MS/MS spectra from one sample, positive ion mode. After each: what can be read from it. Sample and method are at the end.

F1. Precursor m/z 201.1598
86.0597 (173) C4H8NO+
98.0961 (81) C6H12N+
115.1226 (1000) C6H15N2+
201.1594 (277) C10H21N2O2+ precursor
Call: Composition C10H21N2O2+; not identified further. (p = 1.00). RT 2.1 min.

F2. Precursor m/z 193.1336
91.0539 (46) C7H7+
105.0332 (32) C7H5O+
105.0695 (57) C8H9+
107.9595 (30)
119.0852 (59) C9H11+
123.0549 (88) C6H7N2O+
133.1010 (42) C10H13+
147.0802 (42) C10H11O+
147.1164 (45)
148.1118 (154) C10H14N+
149.1072 (65) C9H13N2+
150.0786 (38) C8H10N2O+•
151.0864 (37) C8H11N2O+
175.0751 (35)
175.0863 (70)
175.1116 (35)
176.1067 (262) C11H14NO+
193.1333 (1000) C11H17N2O+ precursor
Call: Composition C11H17N2O+; not identified further. (p = 1.00). RT 2.2 min.

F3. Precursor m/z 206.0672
93.0446 (18) C5H5N2+
118.0398 (17) C6H4N3+
120.0555 (60) C6H6N3+
136.0505 (20) C6H6N3O+
138.0661 (28) C6H8N3O+
145.0508 (95) C7H5N4+
154.0611 (12)
161.0457 (249) C7H5N4O+
163.0614 (193) C7H7N4O+
164.0454 (13)
164.0566 (15) C6H6N5O+
165.0407 (10) C6H5N4O2+
178.0722 (37) C7H8N5O+
179.0562 (22) C7H7N4O2+
188.0566 (95) C8H6N5O+
189.0406 (21) C8H5N4O2+
206.0673 (1000) C8H8N5O2+ precursor
Call: Level 3: related to the [M+H]+ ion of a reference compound, CCC(=O)c1cnc2[nH]c(N)nc(=O)c2n1, with -CH2 (-14.0157 Da). 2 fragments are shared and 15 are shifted. That gives C8H7N5O2 ([M+H]+). The scaffold is a hypothesis. RT 2.2 min.

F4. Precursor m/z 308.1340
70.0649 (55) C4H8N+
84.0442 (94) C4H6NO+
98.0597 (57) C5H8NO+
126.0548 (401) C6H8NO2+
138.0547 (1000) C7H8NO2+
138.0914 (50) C8H12NO+
144.0654 (224) C6H10NO3+
164.1069 (78) C10H14NO+
168.0654 (185) C8H10NO3+
186.0758 (154) C8H12NO4+
262.1436 (62)
290.1224 (65) C12H20NO7+
290.1380 (77)
290.1739 (65)
Call: Ion C12H22NO8+, likely [M+H]+ of C12H21NO8; structure open. Likely class: Organooxygen compounds. (p = 0.95). RT 2.2 min.
Ranked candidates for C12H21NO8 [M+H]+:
  COC1OC(CO)C(O)C(OC(C)C(=O)O)C1NC(C)=O: 47%
  something else: 53%

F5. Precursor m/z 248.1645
100.0753 (56) C5H10NO+
134.0962 (45) C9H12N+
135.1040 (24)
146.0962 (40) C10H12N+
149.1071 (152)
170.1173 (84) C9H16NO2+
172.1118 (154) C12H14N+
172.1329 (36) C9H18NO2+
174.0911 (92) C11H12NO+
184.1329 (24) C10H18NO2+
186.1274 (227) C13H16N+
188.1068 (36) C12H14NO+
188.1431 (25) C13H18N+
197.1196 (42) C14H15N+•
212.1431 (390) C15H18N+
224.9269 (24)
230.1537 (255) C15H20NO+
248.1640 (1000) C15H22NO2+ precursor
Call: Ion C15H22NO2+, likely [M+H]+ of C15H21NO2; structure open. (p = 0.85). RT 2.2 min.

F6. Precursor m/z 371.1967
84.0805 (303) C5H10N+
130.0860 (141) C6H12NO2+
242.1172 (1000) C15H16NO2+
326.1748 (52) C20H24NO3+
371.1962 (438) C21H27N2O4+ precursor
Call: Composition C21H27N2O4+; not identified further. (p = 1.00). RT 2.3 min.

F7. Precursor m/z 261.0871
160.0630 (128) C9H8N2O+•
174.0786 (56)
189.1020 (103) C11H13N2O+
202.0735 (190) C11H10N2O2+•
217.0970 (1000) C12H13N2O2+
261.0865 (118) C13H13N2O4+ precursor
Call: Ion C13H13N2O4+, likely [M+H]+ of C13H12N2O4; structure open. (p = 0.73). RT 2.3 min.

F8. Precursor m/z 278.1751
106.0649 (64) C7H8N+
109.0644 (81) C7H9O+
124.0390 (57) C6H6NO2+
134.0600 (55) C8H8NO+
148.0754 (124) C9H10NO+
158.0962 (71) C11H12N+
186.0909 (73)
202.1232 (73)
204.1018 (107) C12H14NO2+
214.1587 (64) C15H20N+
218.1169 (60) C13H16NO2+
218.1538 (122) C14H20NO+
232.1322 (55) C14H18NO2+
242.1537 (147) C16H20NO+
255.8810 (57)
260.1281 (118)
260.1643 (764) C16H22NO2+
278.1748 (1000) C16H24NO3+ precursor
Call: Ion C16H24NO3+, likely [M+H]+ of C16H23NO3; structure open. (p = 0.84). RT 2.3 min.

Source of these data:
Acquired on: Orbitrap Fusion Lumos
Material: algal extract
Method: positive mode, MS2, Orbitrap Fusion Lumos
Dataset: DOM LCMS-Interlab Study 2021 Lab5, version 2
